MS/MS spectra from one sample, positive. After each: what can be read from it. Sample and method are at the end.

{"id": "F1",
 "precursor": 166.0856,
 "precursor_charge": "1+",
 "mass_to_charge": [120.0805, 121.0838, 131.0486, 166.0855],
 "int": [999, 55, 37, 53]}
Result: Level 2: Phenylalanine | C9H11NO2 | [M+H]+ | NC(Cc1ccccc1)C(=O)O. Elutes at 481 s. CE 30.
Assigned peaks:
- 120.0805 = C8H10N+ (CH2O2 lost)
- 131.0486 = C9H7O+ (H2O + NH3 lost)
- 166.0855 = C9H12NO2+ (precursor)

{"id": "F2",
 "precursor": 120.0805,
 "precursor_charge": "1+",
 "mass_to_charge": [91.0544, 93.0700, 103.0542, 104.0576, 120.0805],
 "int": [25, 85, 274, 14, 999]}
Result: Ion formula C8H10N+; adduct and structure open. Possibly formed in the source. Confidence 1.00. Elutes at 481 s. CE 30.
Assigned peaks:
- 91.0544 = C7H7+ (CH3N lost)
- 93.0700 = C7H9+ (HCN lost)
- 103.0542 = C8H7+ (NH3 lost)
- 120.0805 = C8H10N+ (precursor)

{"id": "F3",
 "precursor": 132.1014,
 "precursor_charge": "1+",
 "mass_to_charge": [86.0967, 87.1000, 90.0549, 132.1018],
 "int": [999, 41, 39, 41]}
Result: Likely formula C6H13NO2 ([M+H]+, ion C6H14NO2+). Confidence 0.99. Elutes at 479 s. CE 30.
Assigned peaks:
- 86.0967 = C5H12N+ (CH2O2 lost)
- 132.1018 = C6H14NO2+ (precursor)
Chance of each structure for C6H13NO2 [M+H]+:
- 2-(propylamino)propanoic acid, CCCNC(C)C(=O)O, p=10%
- Leucine, CC(C)CC(N)C(=O)O, p=9%
- something else, p=81%

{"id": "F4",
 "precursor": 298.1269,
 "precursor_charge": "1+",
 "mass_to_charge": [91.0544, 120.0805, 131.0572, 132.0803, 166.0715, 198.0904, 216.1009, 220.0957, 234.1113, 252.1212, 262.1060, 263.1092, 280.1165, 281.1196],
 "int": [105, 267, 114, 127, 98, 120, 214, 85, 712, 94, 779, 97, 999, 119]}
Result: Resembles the [M+H]+ spectrum of a known compound (O=CC(NC(Cc1ccccc1)C(=O)O)C(O)C(O)C(O)CO, m/z 328.1391); the precursor differs by -CH2O. (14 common, 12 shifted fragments) Likely C14H19NO6, observed as [M+H]+. The formula is firmer than the structure. Elutes at 483 s. CE 30.
Assigned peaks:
- 91.0544 = C7H7+
- 120.0805 = C8H10N+
- 132.0803 = C9H10N+
- 198.0904 = C13H12NO+
- 216.1009 = C13H14NO2+ (CH6O4 lost)
- 220.0957 = C12H14NO3+ (C2H6O3 lost)
- 234.1113 = C13H16NO3+ (CH2O2 + H2O lost)
- 262.1060 = C14H16NO4+ (2 H2O lost)
- 280.1165 = C14H18NO5+ (H2O lost)

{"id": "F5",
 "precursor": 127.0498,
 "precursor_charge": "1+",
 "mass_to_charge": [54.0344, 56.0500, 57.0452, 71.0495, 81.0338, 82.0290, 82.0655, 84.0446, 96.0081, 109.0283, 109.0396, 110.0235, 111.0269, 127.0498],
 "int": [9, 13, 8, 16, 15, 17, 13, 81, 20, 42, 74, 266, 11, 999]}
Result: [M+H]+ of Thymine (C5H6N2O2); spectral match. Cc1cnc(O)nc1O. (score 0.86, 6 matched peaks). Elutes at 481 s. CE 30.
Assigned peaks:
- 54.0344 = C3H4N+ (C2H3NO2 lost)
- 56.0500 = C3H6N+ (C2HNO2 lost)
- 82.0290 = C4H4NO+ (CH3NO lost)
- 84.0446 = C4H6NO+ (HNCO lost)
- 109.0396 = C5H5N2O+ (H2O lost)
- 110.0235 = C5H4NO2+ (NH3 lost)
- 127.0498 = C5H7N2O2+ (precursor)

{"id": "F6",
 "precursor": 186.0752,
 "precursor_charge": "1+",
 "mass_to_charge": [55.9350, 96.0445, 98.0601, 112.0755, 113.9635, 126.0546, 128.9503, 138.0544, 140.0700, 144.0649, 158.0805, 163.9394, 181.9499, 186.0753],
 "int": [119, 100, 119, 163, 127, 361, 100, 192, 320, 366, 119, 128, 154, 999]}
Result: Ion formula C8H12NO4+; adduct and structure open. Confidence 1.00. Elutes at 481 s. CE 30.
Assigned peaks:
- 96.0445 = C5H6NO+ (C3H6O3 lost)
- 98.0601 = C5H8NO+ (C3H4O3 lost)
- 112.0755 = C6H10NO+ (C2H2O3 lost)
- 126.0546 = C6H8NO2+ (C2H4O2 lost)
- 138.0544 = C7H8NO2+ (CH4O2 lost)
- 140.0700 = C7H10NO2+ (CH2O2 lost)
- 144.0649 = C6H10NO3+ (C2H2O lost)
- 158.0805 = C7H12NO3+ (CO lost)
- 186.0753 = C8H12NO4+ (precursor)
Chance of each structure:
- N-Acetyl-D-Mannosamine, CC(=O)NC(C=O)C(O)C(O)C(O)CO as [M+H-2H2O]+, p=12%
- CC(=O)NC1C2OCC(O2)C(O)C1O as [M+H-H2O]+, p=11%
- N-acetylglucosamine, CC(=O)NC1C(O)OC(CO)C(O)C1O as [M+H-2H2O]+, p=10%
- something else, p=67%

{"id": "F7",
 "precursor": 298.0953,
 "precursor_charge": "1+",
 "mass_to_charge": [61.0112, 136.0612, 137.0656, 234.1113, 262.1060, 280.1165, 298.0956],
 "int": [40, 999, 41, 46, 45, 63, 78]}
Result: 5'-methylthioadenosine, C11H15N5O3S, [M+H]+, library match (level 2). SMILES CSCC1OC(n2cnc3c(N)ncnc32)C(O)C1O. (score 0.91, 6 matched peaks). Elutes at 485 s. CE 30.
Assigned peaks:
- 61.0112 = C2H5S+
- 136.0612 = C5H6N5+ protonated adenine
- 298.0956 = C11H16N5O3S+ (precursor)

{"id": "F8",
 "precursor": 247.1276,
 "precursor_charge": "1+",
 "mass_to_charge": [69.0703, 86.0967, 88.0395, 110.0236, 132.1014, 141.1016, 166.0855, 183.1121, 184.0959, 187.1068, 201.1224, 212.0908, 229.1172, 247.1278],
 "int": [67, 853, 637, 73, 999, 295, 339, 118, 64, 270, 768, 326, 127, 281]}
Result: Putatively aspartylleucine (C10H18N2O5, [M+H]+): CC(C)CC(NC(=O)C(N)CC(=O)O)C(=O)O Regioisomers cannot be ruled out by MS2. Elutes at 485 s. CE 30.
Assigned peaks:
- 69.0703 = C5H9+
- 86.0967 = C5H12N+
- 88.0395 = C3H6NO2+
- 110.0236 = C5H4NO2+
- 132.1014 = C6H14NO2+
- 141.1016 = C7H13N2O+
- 166.0855 = C9H12NO2+ (CH7NO3 lost)
- 183.1121 = C9H15N2O2+ (CH2O2 + H2O lost)
- 184.0959 = C9H14NO3+ (CH5NO2 lost)
- 187.1068 = C8H15N2O3+ (C2H4O2 lost)
- 201.1224 = C9H17N2O3+ (CH2O2 lost)
- 212.0908 = C10H14NO4+ (H2O + NH3 lost)
- 229.1172 = C10H17N2O4+ (H2O lost)
- 247.1278 = C10H19N2O5+ (precursor)

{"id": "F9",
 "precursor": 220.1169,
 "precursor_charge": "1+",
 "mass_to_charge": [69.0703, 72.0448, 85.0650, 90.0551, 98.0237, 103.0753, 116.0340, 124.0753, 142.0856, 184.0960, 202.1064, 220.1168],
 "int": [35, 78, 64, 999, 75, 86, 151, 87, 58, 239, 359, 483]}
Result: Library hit: pantothenic acid; C9H17NO5; [M+H]+; C(=O)(NCCC(=O)O)C(O)C(C)(C)CO. Elutes at 484 s. CE 30.
Assigned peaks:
- 69.0703 = C5H9+
- 72.0448 = C3H6NO+
- 85.0650 = C5H9O+
- 90.0551 = C3H8NO2+
- 98.0237 = C4H4NO2+
- 103.0753 = C5H11O2+
- 116.0340 = C4H6NO3+
- 124.0753 = C7H10NO+ (C2H8O4 lost)
- 142.0856 = C7H12NO2+ (C2H6O3 lost)
- 184.0960 = C9H14NO3+ (2 H2O lost)
- 202.1064 = C9H16NO4+ (H2O lost)
- 220.1168 = C9H18NO5+ (precursor)

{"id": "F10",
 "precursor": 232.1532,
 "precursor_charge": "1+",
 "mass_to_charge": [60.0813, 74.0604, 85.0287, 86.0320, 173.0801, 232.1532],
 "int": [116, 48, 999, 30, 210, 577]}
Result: [M+H]+ of CAR 4:0, C11H21NO4; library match, given at the level the spectrum supports. Elutes at 485 s. CE 30.
Assigned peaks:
- 60.0813 = C3H10N+
- 85.0287 = C4H5O2+
- 173.0801 = C8H13O4+ (C3H9N lost)
- 232.1532 = C11H22NO4+ (precursor)

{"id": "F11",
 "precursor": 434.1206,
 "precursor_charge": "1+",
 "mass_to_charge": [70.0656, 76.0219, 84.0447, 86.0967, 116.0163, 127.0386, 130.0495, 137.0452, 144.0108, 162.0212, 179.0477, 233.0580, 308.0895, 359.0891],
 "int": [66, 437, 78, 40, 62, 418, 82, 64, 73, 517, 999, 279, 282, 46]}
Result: Likely formula C16H23N3O9S ([M+H]+, ion C16H24N3O9S+). Class: Carboxylic acids and derivatives. Confidence 0.95. Elutes at 481 s. CE 30.
Assigned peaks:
- 70.0656 = C4H8N+
- 76.0219 = C2H6NS+
- 84.0447 = C4H6NO+
- 86.0967 = C5H12N+
- 116.0163 = C4H6NOS+
- 127.0386 = C6H7O3+
- 130.0495 = C5H8NO3+
- 144.0108 = C5H6NO2S+
- 162.0212 = C5H8NO3S+
- 179.0477 = C5H11N2O3S+
- 308.0895 = C10H18N3O6S+
- 359.0891 = C14H19N2O7S+ (C2H5NO2 lost)

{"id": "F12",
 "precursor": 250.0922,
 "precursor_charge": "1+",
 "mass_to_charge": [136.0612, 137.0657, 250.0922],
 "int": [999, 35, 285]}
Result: Ion formula C10H12N5O3+; adduct and structure open. Confidence 1.00. Elutes at 479 s. CE 30.
Assigned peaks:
- 136.0612 = C5H6N5+
- 250.0922 = C10H12N5O3+ (precursor)
Chance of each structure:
- Adenosine, Nc1ncnc2c1ncn2C1OC(CO)C(O)C1O as [M+H-H2O]+, p=30%
- Nc1ncnc2c1ncn2C1OC(CO)=CC1O as [M+H]+, p=7%
- 5-(6-aminopurin-9-yl)-3-hydroxyoxolane-2-carbaldehyde, Nc1ncnc2c1ncn2C1CC(O)C(C=O)O1 as [M+H]+, p=5%
- something else, p=58%

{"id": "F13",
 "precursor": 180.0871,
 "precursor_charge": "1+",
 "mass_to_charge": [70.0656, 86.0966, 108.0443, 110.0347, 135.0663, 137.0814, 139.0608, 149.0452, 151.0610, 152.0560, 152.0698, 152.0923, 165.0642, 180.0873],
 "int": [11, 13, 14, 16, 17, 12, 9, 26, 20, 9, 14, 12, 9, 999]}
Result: Tentative composition C7H10N5O+. Confidence 0.70. Elutes at 478 s. CE 30.
Assigned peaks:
- 70.0656 = C4H8N+
- 110.0347 = C4H4N3O+ (C3H6N2 lost)
- 135.0663 = C6H7N4+ (CH3NO lost)
- 137.0814 = C6H9N4+ (HNCO lost)
- 139.0608 = C5H7N4O+ (C2H3N lost)
- 149.0452 = C6H5N4O+ (CH5N lost)
- 151.0610 = C6H7N4O+ (CH3N lost)
- 152.0560 = C5H6N5O+ (C2H4 lost)
- 152.0698 = C6H8N4O+•
- 152.0923 = C6H10N5+ (CO lost)
- 165.0642 = C6H7N5O+•
- 180.0873 = C7H10N5O+ (precursor)

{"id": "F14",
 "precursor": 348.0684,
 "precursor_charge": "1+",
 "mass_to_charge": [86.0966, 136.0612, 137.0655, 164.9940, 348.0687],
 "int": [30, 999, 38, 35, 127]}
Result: Putatively adenosine 5'-monophosphate (C10H14N5O7P, [M+H]+): Nc1ncnc2c1ncn2C1OC(COP(=O)(O)O)C(O)C1O Ambiguous: 3'-AMP (Nc1ncnc2c1ncn2C1OC(CO)C(OP(=O)(O)O)C1O) fits too. Elutes at 478 s. CE 30.
Assigned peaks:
- 136.0612 = C5H6N5+
- 348.0687 = C10H15N5O7P+ (precursor)

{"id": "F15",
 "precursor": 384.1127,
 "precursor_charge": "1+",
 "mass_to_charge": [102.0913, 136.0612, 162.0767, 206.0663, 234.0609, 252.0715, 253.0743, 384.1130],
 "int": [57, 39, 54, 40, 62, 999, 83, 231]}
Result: C14H17N5O8, seen as [M+H]+. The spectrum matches S-N6-succinyladenosine, C1(O)C(O)C(CO)OC1n1cnc2c(NC(CC(=O)O)C(=O)O)ncnc21 (MSI level 2). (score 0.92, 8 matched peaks). Elutes at 482 s. CE 30.
Assigned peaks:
- 136.0612 = C5H6N5+ protonated adenine
- 384.1130 = C14H18N5O8+ (precursor)

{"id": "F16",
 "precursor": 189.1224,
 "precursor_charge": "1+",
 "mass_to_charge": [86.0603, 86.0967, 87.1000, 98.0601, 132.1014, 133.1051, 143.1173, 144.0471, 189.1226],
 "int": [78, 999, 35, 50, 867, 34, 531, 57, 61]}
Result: Ion formula C8H17N2O3+; adduct and structure open. Class: Carboxylic acids and derivatives. Confidence 1.00. Elutes at 484 s. CE 30.
Assigned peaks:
- 86.0603 = C4H8NO+
- 86.0967 = C5H12N+
- 98.0601 = C5H8NO+ (C3H9NO2 lost)
- 132.1014 = C6H14NO2+ (C2H3NO lost)
- 143.1173 = C7H15N2O+ (CH2O2 lost)
- 189.1226 = C8H17N2O3+ (precursor)

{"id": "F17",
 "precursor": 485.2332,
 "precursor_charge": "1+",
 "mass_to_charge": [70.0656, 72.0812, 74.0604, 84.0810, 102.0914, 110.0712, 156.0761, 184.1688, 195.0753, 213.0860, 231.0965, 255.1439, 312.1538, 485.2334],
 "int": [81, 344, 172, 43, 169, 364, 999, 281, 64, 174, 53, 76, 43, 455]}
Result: Likely formula C20H32N6O8 ([M+H]+, ion C20H33N6O8+). Confidence 0.95. Elutes at 478 s. CE 30.
Assigned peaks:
- 70.0656 = C4H8N+
- 72.0812 = C4H10N+
- 74.0604 = C3H8NO+
- 84.0810 = C5H10N+
- 102.0914 = C5H12NO+
- 110.0712 = C5H8N3+
- 156.0761 = C6H10N3O2+
- 184.1688 = C11H22NO+
- 195.0753 = C9H11N2O3+
- 213.0860 = C9H13N2O4+
- 231.0965 = C9H15N2O5+
- 485.2334 = C20H33N6O8+ (precursor)

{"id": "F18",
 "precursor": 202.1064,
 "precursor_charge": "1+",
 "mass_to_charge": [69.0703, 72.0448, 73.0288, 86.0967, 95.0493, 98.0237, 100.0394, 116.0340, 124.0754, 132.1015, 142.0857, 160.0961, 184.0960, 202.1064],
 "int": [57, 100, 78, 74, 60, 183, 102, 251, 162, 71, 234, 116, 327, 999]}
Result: Ion formula C9H16NO4+; adduct and structure open. Confidence 1.00. Elutes at 485 s. CE 30.
Assigned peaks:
- 69.0703 = C5H9+
- 72.0448 = C3H6NO+
- 73.0288 = C3H5O2+
- 86.0967 = C5H12N+
- 95.0493 = C6H7O+
- 98.0237 = C4H4NO2+
- 100.0394 = C4H6NO2+
- 116.0340 = C4H6NO3+ (C5H10O lost)
- 124.0754 = C7H10NO+ (C2H6O3 lost)
- 132.1015 = C6H14NO2+ (C3H2O2 lost)
- 142.0857 = C7H12NO2+ (C2H4O2 lost)
- 160.0961 = C7H14NO3+ (C2H2O lost)
- 184.0960 = C9H14NO3+ (H2O lost)
- 202.1064 = C9H16NO4+ (precursor)

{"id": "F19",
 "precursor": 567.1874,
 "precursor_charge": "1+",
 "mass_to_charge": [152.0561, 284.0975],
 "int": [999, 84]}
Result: Ion formula C20H27N10O10+; adduct and structure open. Confidence 0.94. Elutes at 478 s. CE 30.
Assigned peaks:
- 152.0561 = C5H6N5O+
Chance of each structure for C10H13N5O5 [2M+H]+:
- Guanosine, Nc1nc2c(ncn2C2OC(CO)C(O)C2O)c(=O)[nH]1, p=26%
- Crotonoside, Nc1nc(O)nc2c1ncn2C1OC(CO)C(O)C1O, p=5%
- 9-pentofuranosyl-9H-purin-6-amine 1-oxide, N=c1c2ncn(C3OC(CO)C(O)C3O)c2ncn1O, p=4%
- something else, p=65%

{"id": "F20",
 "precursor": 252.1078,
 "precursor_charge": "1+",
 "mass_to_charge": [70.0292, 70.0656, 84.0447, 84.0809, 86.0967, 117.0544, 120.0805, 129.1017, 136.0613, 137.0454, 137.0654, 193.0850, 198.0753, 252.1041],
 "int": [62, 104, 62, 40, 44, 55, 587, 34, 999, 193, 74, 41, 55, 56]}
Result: Likely formula C10H13N5O3 ([M+H]+, ion C10H14N5O3+). Confidence 0.96. Elutes at 479 s. CE 30.
Assigned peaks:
- 70.0292 = C3H4NO+
- 70.0656 = C4H8N+
- 84.0447 = C4H6NO+
- 84.0809 = C5H10N+
- 117.0544 = C5H9O3+
- 120.0805 = C8H10N+
- 136.0613 = C5H6N5+
- 137.0454 = C5H5N4O+
Chance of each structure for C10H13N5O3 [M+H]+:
- cordycepin, Nc1ncnc2c1ncn2C1OC(CO)CC1O, p=30%
- Deoxyadenosine, Nc1ncnc2c1ncn2C1CC(O)C(CO)O1, p=6%
- 5'-deoxyadenosine, CC1OC(n2cnc3c(N)ncnc32)C(O)C1O, p=4%
- something else, p=60%

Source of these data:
Sample origin: Homo sapiens
Treatment: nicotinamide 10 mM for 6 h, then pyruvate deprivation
Time: 72 h pyruvate deprivation
Material: colorectal cancer cells
Strain: RKO
Method: positive mode, HSS T3 reversed phase
This injection: sample source: cell
Project: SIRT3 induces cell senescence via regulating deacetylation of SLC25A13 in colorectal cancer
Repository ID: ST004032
